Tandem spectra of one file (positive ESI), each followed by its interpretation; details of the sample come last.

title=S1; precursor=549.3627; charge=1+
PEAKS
81.070|2
123.117|23 <C9H15+>
127.039|3
171.100|3
183.101|3
221.153|16 <C14H21O2+>
222.157|2
239.164|14 <C14H23O3+>
257.174|100 <C14H25O4+>
258.178|13
275.185|14 <C14H27O5+>
Interpretation: The ion is C28H53O10+. RT = 5.6 min

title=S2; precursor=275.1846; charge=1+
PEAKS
79.054|10 <C6H7+>
81.070|32 <C6H9+>
83.050|8 <C5H7O+>
83.085|8 <C6H11+>
91.054|11 <C7H7+>
93.070|9 <C7H9+>
95.085|20 <C7H11+>
105.070|8 <C8H9+>
121.101|10 <C9H13+>
123.117|100 <C9H15+>
127.040|15 <C6H7O3+>
147.118|10 <C11H15+>
157.086|11 <C8H13O3+>
171.102|14 <C9H15O3+>
183.103|20
221.154|52 <C14H21O2+ loss of 3 H2O>
222.156|7
239.165|15 <C14H23O3+ loss of 2 H2O>
Interpretation: Likely formula C14H26O5 ([M+H]+, ion C14H27O5+). RT = 5.6 min

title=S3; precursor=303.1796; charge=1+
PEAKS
67.054|6 <C5H7+>
79.054|11 <C6H7+>
81.069|16
83.049|10 <C5H7O+>
91.053|18 <C7H7+>
93.070|10 <C7H9+>
105.070|13 <C8H9+>
107.085|10 <C8H11+>
109.101|34 <C8H13+>
119.086|7 <C9H11+>
127.039|32 <C6H7O3+>
141.053|8
161.132|34 <C12H17+>
189.127|7 <C13H17O+>
207.138|54 <C13H19O2+ loss of C2H8O4>
223.943|15
225.148|100 <C13H21O3+ loss of C2H6O3>
226.152|7
Interpretation: Likely formula C15H26O6 ([M+H]+, ion C15H27O6+). RT = 5.8 min

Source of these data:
Source: Streptomyces coelicolor
Instrument: ESI-qQTOF Impact II
Sample: method: positive mode LC-MS/MS; extract: ethyl acetate crude extract; medium: A1 medium; strain: M1146; genotype: host without cluster
Title: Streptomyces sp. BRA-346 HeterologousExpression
